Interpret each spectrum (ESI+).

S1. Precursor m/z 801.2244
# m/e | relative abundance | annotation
145.0289 | 9 | C9H5O2+
177.0557 | 100 | C10H9O3+
178.0582 | 13 | 
207.0643 | 9 | 
287.0557 | 6 | C15H11O6+
301.0746 | 6 | 
313.0699 | 13 | C17H13O6+
314.0767 | 5 | 
321.0998 | 15 | C16H17O7+
339.1066 | 12 | C16H19O8+
343.0829 | 55 | C18H15O7+
344.0820 | 7 | 
345.0863 | 3 | 
367.0815 | 20 | C20H15O7+
369.1260 | 3 | 
397.0913 | 9 | C21H17O8+
398.1024 | 7 | 
409.0927 | 11 | C22H17O8+
410.0934 | 4 | 
427.1051 | 17 | C22H19O9+
428.1069 | 6 | 
445.1123 | 18 | C22H21O10+
446.1165 | 8 | 
463.1242 | 29 | C22H23O11+
464.1323 | 7 | 
799.4617 | 4 | 
801.2200 | 6 | C38H41O19+ precursor
-> [M+H]+ of C38H40O19: isoscoparin 2''-[6-(E)-feruloylglucoside], COc1cc(C=CC(=O)OCC2OC(OC3C(c4c(O)cc5oc(-c6ccc(O)c(OC)c6)cc(=O)c5c4O)OC(CO)C(O)C3O)C(O)C(O)C2O)ccc1O, or an isomer much like it. Likely class: Flavonoids. Eluted at 4.0 min.

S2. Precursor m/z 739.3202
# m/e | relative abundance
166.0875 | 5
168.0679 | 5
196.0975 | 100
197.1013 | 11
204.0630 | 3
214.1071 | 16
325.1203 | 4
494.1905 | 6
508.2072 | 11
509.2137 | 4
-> No annotation. Eluted at 4.2 min.

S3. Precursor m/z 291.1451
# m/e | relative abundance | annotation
67.0571 | 8 | 
69.0723 | 3 | 
79.0536 | 4 | C6H7+
81.0701 | 61 | C6H9+
82.0748 | 6 | 
87.0085 | 21 | C3H3O3+
91.0552 | 6 | C7H7+
93.0701 | 4 | C7H9+
95.0510 | 7 | 
95.0848 | 5 | 
97.1015 | 3 | 
105.0205 | 5 | 
105.0700 | 14 | C8H9+
107.0854 | 6 | C8H11+
109.0653 | 11 | C7H9O+
109.1014 | 17 | C8H13+
123.0868 | 4 | 
123.1173 | 100 | C9H15+
124.1196 | 8 | 
133.1012 | 25 | C10H13+
134.1007 | 3 | 
141.1284 | 33 | C9H17O+
151.1125 | 35 | C10H15O+
159.1391 | 6 | C9H19O2+
-> C13H23O7+; most likely C13H22O7 as [M+H]+. No structure assigned. Eluted at 4.2 min.

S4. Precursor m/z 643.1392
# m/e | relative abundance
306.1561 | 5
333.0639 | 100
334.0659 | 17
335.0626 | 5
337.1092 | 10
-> Composition C24H28N8NaO8S2+; not identified further. Eluted at 4.4 min.

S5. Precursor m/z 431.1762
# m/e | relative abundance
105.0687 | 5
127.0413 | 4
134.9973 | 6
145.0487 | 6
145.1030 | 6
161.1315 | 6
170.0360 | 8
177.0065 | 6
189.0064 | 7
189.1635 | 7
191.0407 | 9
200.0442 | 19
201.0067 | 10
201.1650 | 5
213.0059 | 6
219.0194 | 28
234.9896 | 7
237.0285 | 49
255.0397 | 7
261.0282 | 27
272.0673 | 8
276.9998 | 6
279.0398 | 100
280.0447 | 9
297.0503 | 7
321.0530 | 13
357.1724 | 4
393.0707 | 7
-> No annotation. Eluted at 4.6 min.

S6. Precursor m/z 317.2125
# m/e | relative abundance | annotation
81.0701 | 5 | C6H9+
91.0555 | 6 | C7H7+
93.0726 | 7 | 
95.0874 | 8 | 
105.0332 | 32 | C7H5O+
105.0698 | 7 | C8H9+
107.0831 | 7 | 
116.9852 | 7 | 
119.0876 | 6 | 
131.0843 | 6 | 
133.1025 | 6 | C10H13+
145.1038 | 10 | 
147.1184 | 8 | 
149.0605 | 100 | C9H9O2+
150.0624 | 7 | 
158.9957 | 6 | 
159.1171 | 10 | C12H15+
161.0953 | 7 | 
161.1338 | 5 | C12H17+
171.1161 | 5 | 
185.1360 | 5 | 
187.1486 | 7 | C14H19+
189.1634 | 5 | C14H21+
243.0633 | 6 | 
-> Composition C20H29O3+; not identified further. Eluted at 4.6 min.

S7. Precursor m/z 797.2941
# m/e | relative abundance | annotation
71.0503 | 6 | C4H7O+
85.0287 | 19 | C4H5O2+
111.0448 | 19 | C6H7O2+
127.0393 | 14 | C6H7O3+
129.0548 | 75 | C6H9O3+
145.0502 | 38 | C6H9O4+
147.0660 | 100 | C6H11O4+
148.0717 | 9 | 
153.0550 | 7 | C8H9O3+
163.0609 | 43 | C6H11O5+
165.0745 | 4 | 
171.0644 | 6 | 
201.0785 | 4 | 
213.0754 | 4 | C10H13O5+
231.0894 | 4 | 
237.0765 | 8 | C12H13O5+
239.0928 | 30 | C12H15O5+
255.0864 | 19 | C12H15O6+
257.1015 | 15 | C12H17O6+
272.0713 | 4 | 
273.0980 | 27 | C12H17O7+
274.1024 | 4 | 
275.1121 | 22 | C12H19O7+
293.1267 | 37 | 
309.1191 | 47 | C12H21O9+
310.1259 | 9 | 
325.1164 | 21 | 
471.1754 | 7 | 
-> C30H53O24+; most likely C30H52O24 as [M+H]+. No structure assigned. Likely class: Organooxygen compounds. Eluted at 4.7 min.

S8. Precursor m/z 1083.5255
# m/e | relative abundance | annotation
85.0284 | 16 | C4H5O2+
109.1027 | 6 | 
111.0450 | 6 | C6H7O2+
127.0393 | 12 | C6H7O3+
129.0552 | 45 | C6H9O3+
145.0513 | 36 | 
147.0655 | 100 | C6H11O4+
147.1194 | 6 | 
148.0688 | 7 | 
149.1352 | 10 | 
161.1312 | 5 | 
163.0606 | 33 | C6H11O5+
163.1497 | 9 | 
177.1658 | 12 | 
201.1642 | 8 | C15H21+
215.1788 | 8 | C16H23+
237.0771 | 7 | C12H13O5+
255.0871 | 10 | C12H15O6+
271.2416 | 45 | C20H31+
272.2481 | 7 | 
273.0971 | 31 | C12H17O7+
274.1003 | 5 | 
289.0920 | 6 | C12H17O8+
291.1090 | 6 | C12H19O8+
309.1197 | 61 | C12H21O9+
310.1233 | 9 | 
325.1138 | 25 | C12H21O10+
417.2993 | 8 | C26H41O4+
-> Level 3: related to the [M+H-H2O]+ ion of Capsianoside ii, C=CC(C)(CCC=C(C)CCC=C(C)CCC=C(C)COC1OC(C)C(O)C(OC2OC(COC3OC(C)C(O)C(O)C3O)C(O)C(O)C2O)C1O)OC1OC(CO)C(O)C(O)C1OC1OC(CO)C(O)C(O)C1O, with +O (+15.9949 Da). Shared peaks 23, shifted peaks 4. Ion formula C50H83O25+. The scaffold is a hypothesis. Eluted at 4.8 min.

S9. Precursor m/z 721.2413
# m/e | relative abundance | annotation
85.0296 | 42 | C4H5O2+
97.0290 | 15 | C5H5O2+
105.0179 | 38 | C3H5O4+
109.0299 | 22 | 
111.0443 | 53 | C6H7O2+
127.0394 | 100 | C6H7O3+
129.0552 | 70 | C6H9O3+
145.0500 | 91 | C6H9O4+
147.0300 | 13 | C5H7O5+
147.0662 | 75 | C6H11O4+
153.0556 | 22 | C8H9O3+
157.0521 | 12 | 
163.0622 | 11 | 
171.0661 | 18 | C8H11O4+
189.0405 | 26 | C7H9O6+
213.0408 | 37 | C9H9O6+
213.0741 | 10 | 
231.0530 | 64 | 
237.0757 | 24 | C12H13O5+
239.0932 | 40 | C12H15O5+
249.0622 | 55 | C9H13O8+
255.0871 | 18 | C12H15O6+
257.1017 | 26 | C12H17O6+
275.1140 | 34 | C12H19O7+
293.1245 | 38 | C12H21O8+
315.1106 | 11 | 
341.0869 | 25 | C15H17O9+
359.0992 | 25 | C15H19O10+
-> Composition C27H45O22+; not identified further. Likely class: Organooxygen compounds. Eluted at 5.1 min.

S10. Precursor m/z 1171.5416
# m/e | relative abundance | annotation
85.0289 | 15 | C4H5O2+
105.0188 | 29 | C3H5O4+
111.0445 | 23 | C6H7O2+
127.0393 | 27 | C6H7O3+
129.0549 | 35 | C6H9O3+
145.0501 | 52 | C6H9O4+
147.0657 | 61 | C6H11O4+
189.0403 | 14 | C7H9O6+
213.0403 | 25 | C9H9O6+
231.0513 | 57 | C9H11O7+
237.0778 | 21 | C12H13O5+
239.0918 | 25 | C12H15O5+
249.0625 | 100 | C9H13O8+
255.0880 | 21 | C12H15O6+
257.1036 | 20 | C12H17O6+
271.2440 | 33 | C20H31+
273.0988 | 21 | C12H17O7+
275.1151 | 19 | 
293.1246 | 82 | C12H21O8+
309.1189 | 20 | C12H21O9+
315.1088 | 15 | C14H19O8+
341.0897 | 26 | C15H17O9+
359.0999 | 47 | C15H19O10+
377.1085 | 25 | C15H21O11+
393.1049 | 13 | C15H21O12+
395.1207 | 56 | C15H23O12+
411.1150 | 20 | C15H23O13+
417.3045 | 18 | 
-> Composition C53H87O28+; not identified further. Likely class: Prenol lipids. Eluted at 5.1 min.

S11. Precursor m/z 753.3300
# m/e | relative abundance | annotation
145.0470 | 7 | C4H10NaO4+
231.0462 | 6 | 
249.0634 | 4 | 
255.2112 | 4 | C19H27+
279.0412 | 5 | 
365.1043 | 6 | 
389.1024 | 8 | 
405.1014 | 30 | C14H22NaO12+
406.1056 | 8 | 
407.0506 | 4 | 
407.1169 | 71 | C14H24NaO12+
408.1161 | 9 | 
433.0919 | 9 | 
449.0908 | 23 | C15H22NaO14+
450.0978 | 6 | 
451.1075 | 100 | 
452.1106 | 18 | 
709.3402 | 21 | C34H54NaO14+
710.3567 | 7 | 
753.3300 | 65 | C35H54NaO16+ precursor
-> C35H54NaO16+; most likely C35H54O16 as [M+Na]+. No structure assigned. Eluted at 5.6 min.

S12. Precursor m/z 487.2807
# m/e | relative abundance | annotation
135.1179 | 11 | C10H15+
148.9980 | 100 | C2H7NaO4P+
167.0083 | 13 | C2H9NaO5P+
223.0333 | 6 | 
339.2881 | 75 | C19H40NaO3+
340.2955 | 29 | 
487.2794 | 45 | C23H45NaO7P+ precursor
-> C23H45NaO7P+; most likely C23H45O7P as [M+Na]+. No structure assigned. Likely class: Glycerophospholipids. Eluted at 8.0 min.
Candidates for C23H45O7P [M+Na]+, with the chance of each: CCCCCCCCC=CCCCCCCCC(=O)OCC(O)COP(=O)(O)OCC, p=0.45; CCCCCCCCC=CCCCCCCCC(=O)OCC(O)COP(=O)(OC)OC, p=0.25; something else, p=0.30

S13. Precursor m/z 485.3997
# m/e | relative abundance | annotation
95.0867 | 20 | C7H11+
107.0844 | 16 | 
109.1012 | 46 | C8H13+
119.0853 | 11 | C9H11+
121.1012 | 18 | C9H13+
123.1176 | 15 | C9H15+
133.1017 | 13 | C10H13+
135.1177 | 40 | C10H15+
137.1319 | 15 | C10H17+
147.1176 | 24 | C11H15+
149.1338 | 32 | C11H17+
159.1177 | 10 | C12H15+
161.1320 | 22 | C12H17+
163.1471 | 12 | 
175.1495 | 10 | C13H19+
177.1641 | 7 | C13H21+
189.1633 | 23 | C14H21+
190.1682 | 9 | 
191.1803 | 100 | C14H23+
192.1831 | 17 | 
201.1660 | 11 | 
203.1805 | 27 | C15H23+
205.1962 | 13 | C15H25+
217.1964 | 28 | C16H25+
235.2060 | 8 | C16H27O+
407.3682 | 10 | C30H47+
425.3768 | 30 | C30H49O+
426.3821 | 11 | 
-> C32H53O3+; most likely C32H52O3 as [M+H]+. No structure assigned. Likely class: Prenol lipids. Eluted at 8.6 min.

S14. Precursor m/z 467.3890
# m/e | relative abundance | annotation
95.0863 | 17 | C7H11+
105.0719 | 13 | 
107.0874 | 35 | 
109.1016 | 51 | C8H13+
119.0848 | 34 | 
121.1004 | 33 | 
123.1176 | 27 | C9H15+
133.1015 | 45 | C10H13+
135.1158 | 49 | 
145.1019 | 20 | C11H13+
147.1174 | 67 | C11H15+
149.1329 | 40 | C11H17+
159.1168 | 40 | C12H15+
161.1333 | 54 | C12H17+
163.1503 | 24 | 
173.1336 | 14 | C13H17+
175.1472 | 25 | 
187.1480 | 20 | C14H19+
189.1644 | 100 | C14H21+
190.1687 | 17 | 
191.1802 | 80 | C14H23+
192.1851 | 17 | 
203.1808 | 77 | C15H23+
204.1818 | 14 | 
215.1793 | 18 | C16H23+
217.1934 | 51 | 
219.2095 | 16 | 
407.3669 | 36 | C30H47+
-> Composition C32H51O2+; not identified further. Likely class: Prenol lipids. Eluted at 8.6 min.

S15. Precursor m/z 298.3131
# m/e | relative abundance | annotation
102.0916 | 7 | C5H12NO+
116.1061 | 6 | 
238.2590 | 4 | 
256.2632 | 15 | C16H34NO+
298.3112 | 100 | C19H40NO+ precursor
-> C19H40NO+; most likely C19H39NO as [M+H]+. No structure assigned. Likely class: Fatty Acyls. Eluted at 9.3 min.

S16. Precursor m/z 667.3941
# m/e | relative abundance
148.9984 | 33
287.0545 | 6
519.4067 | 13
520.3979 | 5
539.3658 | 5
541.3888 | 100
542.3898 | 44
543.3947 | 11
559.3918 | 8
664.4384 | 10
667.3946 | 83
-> No confident match or formula. Eluted at 9.5 min.

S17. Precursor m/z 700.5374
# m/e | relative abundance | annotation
135.1159 | 6 | 
183.0457 | 6 | C12H7O2+
236.2381 | 5 | C16H30N+
239.2399 | 6 | 
248.2372 | 59 | C17H30N+
249.2433 | 14 | 
250.2515 | 9 | 
262.2531 | 100 | C18H32N+
263.2565 | 25 | 
280.2650 | 10 | C18H34NO+
360.3242 | 9 | 
384.3277 | 17 | C26H42NO+
401.3513 | 8 | 
490.4703 | 6 | 
502.4618 | 36 | C33H60NO2+
503.4608 | 16 | C37H59+
504.4681 | 7 | 
520.4741 | 22 | C33H62NO3+
521.4813 | 11 | 
573.4091 | 6 | 
573.4872 | 41 | C37H65O4+
574.4953 | 17 | C37H66O4+•
575.5068 | 18 | C37H67O4+
576.5071 | 6 | 
577.5263 | 15 | 
578.5336 | 6 | 
682.5261 | 9 | C39H72NO8+
683.5253 | 8 | 
-> [M+H]+ of HexCer 33:2;O3, C39H73NO9. Eluted at 9.7 min.

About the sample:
Source given for the study: food metagenome
MS platform: maXis
Study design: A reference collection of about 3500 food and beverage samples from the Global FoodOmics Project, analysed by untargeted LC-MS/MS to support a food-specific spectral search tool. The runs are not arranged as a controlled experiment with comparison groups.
Extract: ethanol
Material: food and beverage
Method: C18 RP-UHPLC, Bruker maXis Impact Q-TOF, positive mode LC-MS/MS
Project: Global Foodomics dataset 3500
